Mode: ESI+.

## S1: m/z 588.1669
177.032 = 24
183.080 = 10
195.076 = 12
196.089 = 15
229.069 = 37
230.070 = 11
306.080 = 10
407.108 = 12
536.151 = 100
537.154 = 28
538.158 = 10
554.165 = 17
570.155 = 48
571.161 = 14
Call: Formula only (level 4): C25H26FN7O7S, [M+H]+. Observed at 2.3 min.
Annotated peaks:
- 570.155 C25H25FN7O6S+ (loss of H2O)

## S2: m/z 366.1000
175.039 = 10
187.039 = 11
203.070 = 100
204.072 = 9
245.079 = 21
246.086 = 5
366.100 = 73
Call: Ion formula C17H20NO6S+; adduct and structure open. Likely class: Coumarins and derivatives. Confidence 0.98. Observed at 2.4 min.
Annotated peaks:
- 175.039 C10H7O3+
- 187.039 C11H7O3+
- 203.070 C12H11O3+
- 366.100 C17H20NO6S+ (precursor)

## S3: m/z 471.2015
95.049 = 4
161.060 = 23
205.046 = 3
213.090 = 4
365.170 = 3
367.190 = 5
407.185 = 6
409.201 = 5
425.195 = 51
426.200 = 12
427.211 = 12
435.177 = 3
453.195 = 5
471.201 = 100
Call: C26H30O8, [M+H]+: Limonin or an isomer (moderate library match). O=C1OC(c2ccoc2)C2(C)CCC3C45COC(=O)CC4OC(C)(C)C5CC(=O)C3(C)C23OC13. Compound class: Prenol lipids. Observed at 2.6 min.
Annotated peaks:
- 95.049 C6H7O+
- 161.060 C10H9O2+
- 213.090 C14H13O2+
- 367.190 C23H27O4+
- 407.185 C25H27O5+ (loss of CH2O2 + H2O)
- 409.201 C25H29O5+ (loss of CH2O3)
- 425.195 C25H29O6+ (loss of CH2O2)
- 427.211 C25H31O6+ (loss of CO2)
- 471.201 C26H31O8+ (precursor)

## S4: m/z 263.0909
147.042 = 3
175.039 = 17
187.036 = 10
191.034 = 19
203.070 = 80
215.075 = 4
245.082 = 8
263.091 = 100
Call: Ion C14H15O5+, likely [M+H]+ of C14H14O5; structure open. Likely class: Coumarins and derivatives. Confidence 0.98. Observed at 2.7 min.
Candidates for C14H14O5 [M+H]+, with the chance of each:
- Khellactone, CC1(C)Oc2ccc3ccc(=O)oc3c2C(O)C1O, p=0.30
- CC1(C)Oc2c(ccc3ccc(=O)oc23)C(O)C1O, p=0.13
- CC1(C)Oc2cc3oc(=O)ccc3cc2C(O)C1O, p=0.06
- CC1(C)Oc2ccc3c(=O)ccoc3c2C(O)C1O, p=0.05
- not listed, p=0.46
Annotated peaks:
- 175.039 C10H7O3+ (loss of C4H8O2)
- 191.034 C10H7O4+ (loss of C4H8O)
- 203.070 C12H11O3+ (loss of C2H4O2)
- 263.091 C14H15O5+ (precursor)

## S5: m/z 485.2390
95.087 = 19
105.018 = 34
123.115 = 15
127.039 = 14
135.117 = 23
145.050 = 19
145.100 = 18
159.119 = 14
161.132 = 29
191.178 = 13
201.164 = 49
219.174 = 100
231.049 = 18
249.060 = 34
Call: Ion formula C24H37O10+; adduct and structure open. Likely class: Prenol lipids. Confidence 0.99. Observed at 2.7 min.
Annotated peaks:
- 105.018 C3H5O4+
- 127.039 C6H7O3+
- 135.117 C10H15+
- 145.050 C6H9O4+
- 161.132 C12H17+
- 191.178 C14H23+
- 201.164 C15H21+
- 219.174 C15H23O+
- 231.049 C9H11O7+
- 249.060 C9H13O8+

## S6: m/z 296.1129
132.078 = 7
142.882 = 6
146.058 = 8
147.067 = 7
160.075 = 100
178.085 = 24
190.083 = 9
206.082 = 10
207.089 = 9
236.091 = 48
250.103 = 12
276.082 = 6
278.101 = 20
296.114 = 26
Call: Ion C14H18NO6+, likely [M+H]+ of C14H17NO6; structure open. Confidence 0.93. Observed at 2.8 min.
Candidates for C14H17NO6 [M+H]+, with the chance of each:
- Metalaxyl-M-TP CGA108906, COCC(=O)N(c1c(C)cccc1C(=O)O)C(C)C(=O)O, p=0.23
- not listed, p=0.77
Annotated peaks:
- 160.075 C10H10NO+
- 236.091 C12H14NO4+ (loss of C2H4O2)
- 278.101 C14H16NO5+ (loss of H2O)
- 296.114 C14H18NO6+ (precursor)

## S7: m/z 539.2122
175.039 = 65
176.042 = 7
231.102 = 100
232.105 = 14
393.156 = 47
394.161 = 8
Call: Ion C26H35O12+, likely [M+H]+ of C26H34O12; structure open. Likely class: Coumarins and derivatives. Confidence 0.96. Observed at 2.9 min.
Candidates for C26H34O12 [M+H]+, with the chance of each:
- CC(C)=CCc1c(OC2OC(COC3OC(C)C(O)C(O)C3O)C(O)C(O)C2O)ccc2ccc(=O)oc12 (in silico), p=0.18
- not listed, p=0.82
Annotated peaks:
- 175.039 C10H7O3+
- 231.102 C14H15O3+

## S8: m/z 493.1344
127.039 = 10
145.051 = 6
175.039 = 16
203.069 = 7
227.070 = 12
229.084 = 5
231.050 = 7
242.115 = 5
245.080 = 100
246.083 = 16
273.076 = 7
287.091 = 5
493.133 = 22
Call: Ion formula C23H25O12+; adduct and structure open. Confidence 0.99. Observed at 2.9 min.
Annotated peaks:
- 127.039 C6H7O3+
- 175.039 C10H7O3+
- 227.070 C14H11O3+
- 231.050 C9H11O7+
- 245.080 C14H13O4+
- 273.076 C15H13O5+
- 287.091 C16H15O5+
- 493.133 C23H25O12+ (precursor)

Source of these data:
Organism or sample type: Citrus sinensis
Instrument: maXis 4G
Preparation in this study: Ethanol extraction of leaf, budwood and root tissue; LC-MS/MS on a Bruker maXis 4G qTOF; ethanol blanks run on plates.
Strain: Ruby Red scion
Material: Roots
Genotype: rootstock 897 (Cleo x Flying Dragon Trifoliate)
Disease rating: 1
Setting: orchard grove
Extract: ethanol
Study: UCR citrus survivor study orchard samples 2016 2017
